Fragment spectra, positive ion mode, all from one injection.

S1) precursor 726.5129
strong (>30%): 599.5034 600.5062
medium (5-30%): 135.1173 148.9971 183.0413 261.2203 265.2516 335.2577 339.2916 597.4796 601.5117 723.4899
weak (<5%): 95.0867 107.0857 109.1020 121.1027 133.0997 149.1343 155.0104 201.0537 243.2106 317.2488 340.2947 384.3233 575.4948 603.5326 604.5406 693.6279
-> No annotation. RT = 9.9 min

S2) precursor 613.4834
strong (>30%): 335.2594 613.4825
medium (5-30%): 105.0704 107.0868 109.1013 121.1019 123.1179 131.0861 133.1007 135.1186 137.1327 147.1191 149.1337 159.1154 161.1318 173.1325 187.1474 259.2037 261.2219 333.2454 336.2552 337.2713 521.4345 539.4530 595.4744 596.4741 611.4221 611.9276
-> Ion C39H65O5+, likely [M+H]+ of C39H64O5; structure open. Likely class: Glycerolipids. RT = 10.1 min.
Peaks:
  105.0704: C8H9+
  107.0868: C8H11+
  109.1013: C8H13+
  121.1019: C9H13+
  123.1179: C9H15+
  131.0861: C10H11+
  133.1007: C10H13+
  137.1327: C10H17+
  149.1337: C11H17+
  173.1325: C13H17+
  261.2219: C18H29O+
  335.2594: C21H35O3+
  595.4744: C39H63O4+
  613.4825: precursor

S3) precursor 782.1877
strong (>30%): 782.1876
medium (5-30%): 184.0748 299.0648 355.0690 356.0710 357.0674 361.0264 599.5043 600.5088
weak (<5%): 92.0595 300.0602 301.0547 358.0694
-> Unknown. RT = 10.5 min

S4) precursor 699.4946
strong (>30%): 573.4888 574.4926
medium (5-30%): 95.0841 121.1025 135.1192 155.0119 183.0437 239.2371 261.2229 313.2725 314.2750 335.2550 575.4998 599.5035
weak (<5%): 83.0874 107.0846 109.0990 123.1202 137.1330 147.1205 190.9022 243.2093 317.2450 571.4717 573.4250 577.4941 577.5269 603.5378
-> Unknown. RT = 10.7 min

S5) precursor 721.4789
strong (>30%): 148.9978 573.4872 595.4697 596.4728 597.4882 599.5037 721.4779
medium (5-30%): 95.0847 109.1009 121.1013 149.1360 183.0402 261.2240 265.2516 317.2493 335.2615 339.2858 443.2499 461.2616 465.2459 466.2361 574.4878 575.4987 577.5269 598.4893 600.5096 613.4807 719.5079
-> Ion C39H71NaO8P+, likely [M+Na]+ of C39H71O8P; structure open. Likely class: Glycerophospholipids. RT = 10.9 min.
Ranked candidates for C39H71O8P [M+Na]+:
  CCC=CCC=CCC=CCCCCCCCC(=O)OC(COC(=O)CCCCCCCCCCCCCCC)COP(=O)(O)OCC 0.30
  CCC=CCC=CCC=CCCCCCCCC(=O)OCC(COP(=O)(O)OCC)OC(=O)CCCCCCCCCCCCCCC (in silico) 0.06
  CCCCC=CCCCCCCCC(=O)OCC(COP(=O)(O)OCC)OC(=O)CCCCCCCCCC=CCC=CCCCCC 0.05
  something else 0.59
Peaks:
  109.1009: C8H13+
  121.1013: C9H13+
  148.9978: C2H7NaO4P+
  265.2516: C16H34NaO+
  317.2493: C21H33O2+
  573.4872: C35H66NaO4+
  597.4882: C37H66NaO4+
  599.5037: C37H68NaO4+
  613.4807: C37H66NaO5+
  721.4779: precursor

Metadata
Source given for the study: food metagenome
Acquired on: maXis
Study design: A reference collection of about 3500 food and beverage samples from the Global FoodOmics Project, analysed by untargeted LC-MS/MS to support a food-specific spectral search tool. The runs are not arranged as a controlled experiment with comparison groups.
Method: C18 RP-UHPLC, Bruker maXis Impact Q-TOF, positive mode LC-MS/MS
Material: food and beverage
Extract: ethanol
Project: Global Foodomics dataset 3500
Accession: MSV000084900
